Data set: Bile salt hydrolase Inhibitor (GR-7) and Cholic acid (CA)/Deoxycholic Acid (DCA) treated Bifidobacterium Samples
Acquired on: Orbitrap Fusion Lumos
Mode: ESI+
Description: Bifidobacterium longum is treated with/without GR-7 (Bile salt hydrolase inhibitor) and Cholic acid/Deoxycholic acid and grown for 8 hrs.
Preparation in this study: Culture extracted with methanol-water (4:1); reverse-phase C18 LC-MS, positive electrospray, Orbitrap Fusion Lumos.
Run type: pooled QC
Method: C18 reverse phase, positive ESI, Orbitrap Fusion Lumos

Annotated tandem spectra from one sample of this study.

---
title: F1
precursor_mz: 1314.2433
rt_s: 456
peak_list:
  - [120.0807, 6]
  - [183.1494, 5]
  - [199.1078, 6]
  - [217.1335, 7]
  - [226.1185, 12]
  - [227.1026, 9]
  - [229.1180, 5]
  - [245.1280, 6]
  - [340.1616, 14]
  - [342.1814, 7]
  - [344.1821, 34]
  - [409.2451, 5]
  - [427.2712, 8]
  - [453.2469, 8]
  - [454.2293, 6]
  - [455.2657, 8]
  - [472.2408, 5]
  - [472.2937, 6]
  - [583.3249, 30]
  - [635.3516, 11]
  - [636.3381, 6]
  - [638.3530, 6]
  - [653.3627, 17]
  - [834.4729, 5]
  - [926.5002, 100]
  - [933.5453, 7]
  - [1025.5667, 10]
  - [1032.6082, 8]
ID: Unassigned.

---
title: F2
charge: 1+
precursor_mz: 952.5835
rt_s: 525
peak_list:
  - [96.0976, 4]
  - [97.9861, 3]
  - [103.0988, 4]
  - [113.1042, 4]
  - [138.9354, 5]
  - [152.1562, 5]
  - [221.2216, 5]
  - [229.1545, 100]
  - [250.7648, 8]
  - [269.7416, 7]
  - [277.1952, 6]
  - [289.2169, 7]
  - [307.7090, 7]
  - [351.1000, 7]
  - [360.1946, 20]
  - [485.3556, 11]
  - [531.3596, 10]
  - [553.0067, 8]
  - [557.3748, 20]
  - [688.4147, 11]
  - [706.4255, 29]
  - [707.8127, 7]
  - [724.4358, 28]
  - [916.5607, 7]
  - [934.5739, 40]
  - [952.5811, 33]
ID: Unknown.

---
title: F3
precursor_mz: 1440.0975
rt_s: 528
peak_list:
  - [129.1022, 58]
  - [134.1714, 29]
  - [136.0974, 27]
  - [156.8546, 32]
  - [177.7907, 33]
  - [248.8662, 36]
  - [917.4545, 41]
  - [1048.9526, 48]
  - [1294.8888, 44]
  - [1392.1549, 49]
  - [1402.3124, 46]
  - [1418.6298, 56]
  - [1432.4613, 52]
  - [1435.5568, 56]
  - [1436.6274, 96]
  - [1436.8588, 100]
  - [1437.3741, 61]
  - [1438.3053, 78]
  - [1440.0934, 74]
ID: No annotation.

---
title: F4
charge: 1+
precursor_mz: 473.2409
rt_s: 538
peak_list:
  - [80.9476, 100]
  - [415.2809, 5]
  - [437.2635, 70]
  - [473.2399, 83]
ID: Unassigned.

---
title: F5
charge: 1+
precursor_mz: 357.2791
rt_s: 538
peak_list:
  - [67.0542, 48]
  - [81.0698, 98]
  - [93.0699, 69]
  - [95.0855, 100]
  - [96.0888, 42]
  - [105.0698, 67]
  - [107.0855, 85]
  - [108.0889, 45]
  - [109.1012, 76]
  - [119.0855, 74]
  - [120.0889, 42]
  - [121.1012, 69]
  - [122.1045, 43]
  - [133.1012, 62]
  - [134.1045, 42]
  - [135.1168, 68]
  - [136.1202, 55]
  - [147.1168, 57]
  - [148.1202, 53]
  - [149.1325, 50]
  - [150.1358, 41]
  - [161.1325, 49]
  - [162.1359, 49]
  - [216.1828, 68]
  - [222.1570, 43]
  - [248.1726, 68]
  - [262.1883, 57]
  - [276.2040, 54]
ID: Composition C24H37O2+; not identified further. Possibly formed in the source.
Annotated peaks: m/z 67.0542 C5H7+ | m/z 81.0698 C6H9+ | m/z 93.0699 C7H9+ | m/z 95.0855 C7H11+ | m/z 105.0698 C8H9+ | m/z 107.0855 C8H11+ | m/z 109.1012 C8H13+ | m/z 119.0855 C9H11+ | m/z 121.1012 C9H13+ | m/z 133.1012 C10H13+ | m/z 135.1168 C10H15+ | m/z 147.1168 C11H15+ | m/z 149.1325 C11H17+ | m/z 161.1325 C12H17+ (C12H20O2 lost)

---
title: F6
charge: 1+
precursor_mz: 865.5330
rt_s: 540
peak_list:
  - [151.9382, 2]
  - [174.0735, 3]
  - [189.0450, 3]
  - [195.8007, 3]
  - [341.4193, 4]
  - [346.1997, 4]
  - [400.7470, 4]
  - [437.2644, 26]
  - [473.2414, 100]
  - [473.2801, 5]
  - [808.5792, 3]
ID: Unassigned.

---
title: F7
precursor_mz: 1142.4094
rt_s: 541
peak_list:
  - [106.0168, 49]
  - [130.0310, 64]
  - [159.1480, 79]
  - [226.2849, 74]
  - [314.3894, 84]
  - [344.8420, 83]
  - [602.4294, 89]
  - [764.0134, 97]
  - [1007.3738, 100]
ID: No confident match or formula.

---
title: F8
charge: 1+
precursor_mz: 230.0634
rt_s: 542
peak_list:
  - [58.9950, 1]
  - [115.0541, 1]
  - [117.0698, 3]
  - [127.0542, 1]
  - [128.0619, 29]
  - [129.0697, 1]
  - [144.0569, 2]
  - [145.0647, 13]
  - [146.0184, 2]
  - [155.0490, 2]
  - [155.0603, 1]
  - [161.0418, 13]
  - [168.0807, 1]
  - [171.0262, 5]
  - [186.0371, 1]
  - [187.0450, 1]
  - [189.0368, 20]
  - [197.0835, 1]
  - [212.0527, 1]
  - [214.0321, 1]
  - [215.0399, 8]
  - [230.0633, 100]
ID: Composition C13H12NOS+; not identified further.
Annotated peaks: m/z 115.0541 C9H7+ (C4H5NOS lost) | m/z 117.0698 C9H9+ (C4H3NOS lost) | m/z 128.0619 C10H8+• | m/z 145.0647 C10H9O+ (C3H3NS lost) | m/z 155.0490 C11H7O+ (C2H5NS lost) | m/z 161.0418 C10H9S+ (C3H3NO lost) | m/z 171.0262 C11H7S+ (C2H5NO lost) | m/z 189.0368 C11H9OS+ (C2H3N lost) | m/z 215.0399 C12H9NOS+• | m/z 230.0633 C13H12NOS+ (precursor)

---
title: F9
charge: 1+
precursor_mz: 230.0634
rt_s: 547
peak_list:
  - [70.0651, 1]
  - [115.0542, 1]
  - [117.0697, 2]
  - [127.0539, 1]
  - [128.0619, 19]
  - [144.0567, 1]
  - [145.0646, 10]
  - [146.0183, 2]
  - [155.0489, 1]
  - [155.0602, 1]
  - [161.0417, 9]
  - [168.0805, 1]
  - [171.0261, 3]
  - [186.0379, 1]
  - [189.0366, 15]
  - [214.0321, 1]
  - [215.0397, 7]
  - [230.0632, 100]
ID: Composition C13H12NOS+; not identified further.
Annotated peaks: m/z 117.0697 C9H9+ (C4H3NOS lost) | m/z 128.0619 C10H8+• | m/z 145.0646 C10H9O+ (C3H3NS lost) | m/z 155.0489 C11H7O+ (C2H5NS lost) | m/z 161.0417 C10H9S+ (C3H3NO lost) | m/z 171.0261 C11H7S+ (C2H5NO lost) | m/z 189.0366 C11H9OS+ (C2H3N lost) | m/z 215.0397 C12H9NOS+• | m/z 230.0632 C13H12NOS+ (precursor)

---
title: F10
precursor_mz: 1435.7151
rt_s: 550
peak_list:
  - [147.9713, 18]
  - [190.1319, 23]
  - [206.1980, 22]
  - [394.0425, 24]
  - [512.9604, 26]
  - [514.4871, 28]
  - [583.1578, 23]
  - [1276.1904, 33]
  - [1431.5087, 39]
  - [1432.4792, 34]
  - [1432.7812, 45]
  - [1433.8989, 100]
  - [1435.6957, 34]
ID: Unassigned.

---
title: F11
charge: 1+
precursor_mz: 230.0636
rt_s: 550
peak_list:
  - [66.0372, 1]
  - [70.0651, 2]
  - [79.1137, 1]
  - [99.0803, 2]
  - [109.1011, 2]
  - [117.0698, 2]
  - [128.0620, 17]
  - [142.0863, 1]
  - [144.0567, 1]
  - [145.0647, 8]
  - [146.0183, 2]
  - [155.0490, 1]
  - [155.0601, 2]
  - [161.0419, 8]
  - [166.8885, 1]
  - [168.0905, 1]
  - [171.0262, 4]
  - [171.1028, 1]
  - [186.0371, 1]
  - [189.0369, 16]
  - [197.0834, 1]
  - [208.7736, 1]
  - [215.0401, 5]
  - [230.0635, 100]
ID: Composition C13H12NOS+; not identified further.
Annotated peaks: m/z 117.0698 C9H9+ (C4H3NOS lost) | m/z 128.0620 C10H8+• | m/z 145.0647 C10H9O+ (C3H3NS lost) | m/z 155.0490 C11H7O+ (C2H5NS lost) | m/z 161.0419 C10H9S+ (C3H3NO lost) | m/z 171.0262 C11H7S+ (C2H5NO lost) | m/z 186.0371 C11H8NS+ (C2H4O lost) | m/z 189.0369 C11H9OS+ (C2H3N lost) | m/z 215.0401 C12H9NOS+• | m/z 230.0635 C13H12NOS+ (precursor)

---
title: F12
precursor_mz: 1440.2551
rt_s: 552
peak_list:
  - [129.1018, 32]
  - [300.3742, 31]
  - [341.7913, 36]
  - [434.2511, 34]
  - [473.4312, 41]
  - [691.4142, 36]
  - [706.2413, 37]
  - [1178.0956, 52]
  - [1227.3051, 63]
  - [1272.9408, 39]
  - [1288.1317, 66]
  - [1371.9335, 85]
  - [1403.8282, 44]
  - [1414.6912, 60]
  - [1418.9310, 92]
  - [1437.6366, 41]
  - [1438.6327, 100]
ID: No annotation.

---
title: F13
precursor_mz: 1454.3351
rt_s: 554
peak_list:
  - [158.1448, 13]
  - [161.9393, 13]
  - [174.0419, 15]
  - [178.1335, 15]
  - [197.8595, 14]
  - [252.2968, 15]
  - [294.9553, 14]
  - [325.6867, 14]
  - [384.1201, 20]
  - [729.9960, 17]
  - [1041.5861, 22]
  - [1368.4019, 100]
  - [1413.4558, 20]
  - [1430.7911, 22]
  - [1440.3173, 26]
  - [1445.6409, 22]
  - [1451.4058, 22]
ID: Unassigned.

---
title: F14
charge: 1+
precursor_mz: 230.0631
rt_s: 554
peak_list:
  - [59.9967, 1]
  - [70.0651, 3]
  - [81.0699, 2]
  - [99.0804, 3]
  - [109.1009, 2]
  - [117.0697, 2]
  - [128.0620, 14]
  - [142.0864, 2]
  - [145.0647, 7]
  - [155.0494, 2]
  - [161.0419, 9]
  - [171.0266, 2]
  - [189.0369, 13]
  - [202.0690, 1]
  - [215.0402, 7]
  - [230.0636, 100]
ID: Composition C13H12NOS+; not identified further.
Annotated peaks: m/z 117.0697 C9H9+ (C4H3NOS lost) | m/z 128.0620 C10H8+• | m/z 145.0647 C10H9O+ (C3H3NS lost) | m/z 155.0494 C11H7O+ (C2H5NS lost) | m/z 161.0419 C10H9S+ (C3H3NO lost) | m/z 171.0266 C11H7S+ (C2H5NO lost) | m/z 189.0369 C11H9OS+ (C2H3N lost) | m/z 202.0690 C12H12NS+ (CO lost) | m/z 215.0402 C12H9NOS+• | m/z 230.0636 C13H12NOS+ (precursor)

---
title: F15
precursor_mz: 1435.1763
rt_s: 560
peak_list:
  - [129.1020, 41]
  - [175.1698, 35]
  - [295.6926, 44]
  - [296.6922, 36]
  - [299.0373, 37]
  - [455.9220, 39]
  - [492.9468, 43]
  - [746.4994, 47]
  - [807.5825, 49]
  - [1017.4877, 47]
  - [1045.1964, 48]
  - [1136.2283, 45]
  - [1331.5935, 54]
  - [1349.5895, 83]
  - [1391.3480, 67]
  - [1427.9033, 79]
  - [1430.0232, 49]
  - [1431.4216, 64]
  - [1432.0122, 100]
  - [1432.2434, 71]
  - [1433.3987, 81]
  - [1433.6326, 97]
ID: No confident match or formula.

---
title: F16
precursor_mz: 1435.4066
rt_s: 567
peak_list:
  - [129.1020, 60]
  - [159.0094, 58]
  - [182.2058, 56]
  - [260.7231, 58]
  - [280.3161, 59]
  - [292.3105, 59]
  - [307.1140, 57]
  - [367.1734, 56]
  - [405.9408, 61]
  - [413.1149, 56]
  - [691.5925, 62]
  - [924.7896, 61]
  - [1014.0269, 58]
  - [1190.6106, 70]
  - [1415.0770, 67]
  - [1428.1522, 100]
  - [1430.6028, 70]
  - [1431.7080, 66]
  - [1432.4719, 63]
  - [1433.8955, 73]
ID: Not annotated.

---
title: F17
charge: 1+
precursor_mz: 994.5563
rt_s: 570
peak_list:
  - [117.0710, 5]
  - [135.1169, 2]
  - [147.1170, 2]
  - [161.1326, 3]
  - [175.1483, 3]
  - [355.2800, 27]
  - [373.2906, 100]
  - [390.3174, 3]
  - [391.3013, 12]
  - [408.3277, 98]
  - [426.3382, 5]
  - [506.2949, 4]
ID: No annotation.

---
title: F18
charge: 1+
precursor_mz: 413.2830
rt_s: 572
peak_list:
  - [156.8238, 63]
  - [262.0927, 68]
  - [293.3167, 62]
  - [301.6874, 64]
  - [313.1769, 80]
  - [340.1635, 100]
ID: No annotation.

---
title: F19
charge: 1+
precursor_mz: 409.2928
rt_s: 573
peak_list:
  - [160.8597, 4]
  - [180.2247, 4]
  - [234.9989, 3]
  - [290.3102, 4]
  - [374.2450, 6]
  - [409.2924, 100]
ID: No annotation.

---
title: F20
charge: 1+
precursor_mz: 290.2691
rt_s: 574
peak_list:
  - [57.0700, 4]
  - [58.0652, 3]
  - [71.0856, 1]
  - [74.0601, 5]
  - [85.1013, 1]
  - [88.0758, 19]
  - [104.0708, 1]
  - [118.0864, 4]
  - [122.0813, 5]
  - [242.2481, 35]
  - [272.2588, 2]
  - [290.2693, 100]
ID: Ion C16H36NO3+, likely [M+H]+ of C16H35NO3; structure open.
Candidates for C16H35NO3 [M+H]+, with the chance of each: N,N-bis(2-hydroxyethyl)dodecan-1-amine oxide, CCCCCCCCCCCC[N+]([O-])(CCO)CCO 49% | none of these 51%
Annotated peaks: m/z 57.0700 C4H9+ | m/z 58.0652 C3H8N+ | m/z 71.0856 C5H11+ | m/z 74.0601 C3H8NO+ | m/z 88.0758 C4H10NO+ | m/z 118.0864 C5H12NO2+ (C11H24O lost) | m/z 122.0813 C4H12NO3+ (C12H24 lost) | m/z 242.2481 C15H32NO+ (CH4O2 lost) | m/z 272.2588 C16H34NO2+ (H2O lost) | m/z 290.2693 C16H36NO3+ (precursor)

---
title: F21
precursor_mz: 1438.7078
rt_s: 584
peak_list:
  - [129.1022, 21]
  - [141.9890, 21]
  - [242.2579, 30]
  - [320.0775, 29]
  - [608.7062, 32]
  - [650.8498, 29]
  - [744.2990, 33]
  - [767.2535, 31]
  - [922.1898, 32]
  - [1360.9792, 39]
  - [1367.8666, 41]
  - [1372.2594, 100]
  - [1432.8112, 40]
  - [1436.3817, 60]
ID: No confident match or formula.

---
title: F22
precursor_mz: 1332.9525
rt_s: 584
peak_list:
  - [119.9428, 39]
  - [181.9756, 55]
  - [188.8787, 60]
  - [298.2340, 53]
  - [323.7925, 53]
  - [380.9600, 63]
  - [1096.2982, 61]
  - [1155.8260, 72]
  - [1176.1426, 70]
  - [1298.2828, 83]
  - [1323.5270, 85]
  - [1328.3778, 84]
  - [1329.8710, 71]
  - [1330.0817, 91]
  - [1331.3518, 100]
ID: No annotation.
